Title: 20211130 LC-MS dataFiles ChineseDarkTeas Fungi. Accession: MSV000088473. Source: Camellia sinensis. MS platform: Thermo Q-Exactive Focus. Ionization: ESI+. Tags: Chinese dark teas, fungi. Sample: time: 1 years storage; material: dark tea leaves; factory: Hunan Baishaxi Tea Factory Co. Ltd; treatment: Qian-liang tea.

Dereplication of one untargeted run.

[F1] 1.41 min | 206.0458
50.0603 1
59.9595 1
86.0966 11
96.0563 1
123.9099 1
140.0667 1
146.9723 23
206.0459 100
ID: Ion C5H13NNaO4S+, likely [M+Na]+ of C5H13NO4S; structure open. Class: Organic sulfuric acids and derivatives. (p = 0.92).
Peak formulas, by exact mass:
  86.0966: C5H12N+
  146.9723: C2H4NaO4S+ (loss of C3H9N)
  206.0459: precursor
Candidates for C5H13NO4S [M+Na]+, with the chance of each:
  choline sulfate, C[N+](C)(C)CCOS(=O)(=O)[O-] (0.46)
  other (0.54)

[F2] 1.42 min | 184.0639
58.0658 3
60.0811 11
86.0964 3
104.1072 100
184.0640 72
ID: Composition C5H14NO4S+; not identified further. Class: Organic sulfuric acids and derivatives. (p = 1.00).
Peak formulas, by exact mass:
  60.0811: C3H10N+
  104.1072: C5H14NO+ (loss of SO3)
  184.0640: precursor

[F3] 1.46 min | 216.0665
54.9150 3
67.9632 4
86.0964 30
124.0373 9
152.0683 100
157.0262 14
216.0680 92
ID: Ion C7H15NNaO3S+, likely [M+Na]+ of C7H15NO3S; structure open. Class: Carboxylic acids and derivatives. This ion alone may not settle the call. (p = 0.91).
Peak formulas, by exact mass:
  86.0964: C5H12N+
  124.0373: C4H7NNaO2+ (loss of C3H8OS)
  152.0683: C6H11NNaO2+ (loss of CH4OS)
  216.0680: precursor

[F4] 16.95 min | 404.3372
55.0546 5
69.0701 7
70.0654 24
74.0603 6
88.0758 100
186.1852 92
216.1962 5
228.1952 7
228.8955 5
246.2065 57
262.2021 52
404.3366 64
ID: Level 4: C22H46NO5+.
Peak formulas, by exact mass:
  55.0546: C4H7+
  69.0701: C5H9+
  186.1852: C11H24NO+
  216.1962: C12H26NO2+
  228.1952: C13H26NO2+
  246.2065: C13H28NO3+
  262.2021: C13H28NO4+
  404.3366: precursor

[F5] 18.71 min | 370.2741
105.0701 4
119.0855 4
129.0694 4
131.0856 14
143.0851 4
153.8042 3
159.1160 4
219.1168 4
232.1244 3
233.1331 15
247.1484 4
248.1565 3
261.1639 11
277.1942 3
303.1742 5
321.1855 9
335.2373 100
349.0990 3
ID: Composition C24H36NO2+; not identified further. (p = 0.92).
Peak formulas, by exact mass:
  119.0855: C9H11+
  131.0856: C10H11+
  335.2373: C24H31O+ (loss of H2O + NH3)

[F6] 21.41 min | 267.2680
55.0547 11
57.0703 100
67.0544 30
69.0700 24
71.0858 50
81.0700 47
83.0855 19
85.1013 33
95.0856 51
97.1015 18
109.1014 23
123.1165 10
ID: Composition C18H35O+; not identified further. Class: Fatty Acyls. (p = 1.00).
Peak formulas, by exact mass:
  55.0547: C4H7+
  57.0703: C4H9+
  67.0544: C5H7+
  69.0700: C5H9+
  71.0858: C5H11+
  81.0700: C6H9+
  83.0855: C6H11+
  85.1013: C6H13+
  95.0856: C7H11+
  97.1015: C7H13+
  109.1014: C8H13+
  123.1165: C9H15+

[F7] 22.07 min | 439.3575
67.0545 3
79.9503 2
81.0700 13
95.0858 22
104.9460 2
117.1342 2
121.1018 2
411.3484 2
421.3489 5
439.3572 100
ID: Composition C30H47O2+; not identified further. (p = 0.97).
Peak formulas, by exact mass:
  67.0545: C5H7+
  81.0700: C6H9+
  95.0858: C7H11+
  121.1018: C9H13+
  439.3572: precursor
Candidates, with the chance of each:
  CC1(C)CCC2(C)C(=O)C=C3C(C)(CCC4C3(C)CCC3C(C)(C)C(=O)CCC34C)C2C1 as [M+H]+ (0.08)
  Betulinic Acid, C=C(C)C1CCC2(C(=O)O)CCC3(C)C(CCC4C5(C)CCC(O)C(C)(C)C5CCC43C)C12 as [M+H-H2O]+ (0.04)
  other (0.88)
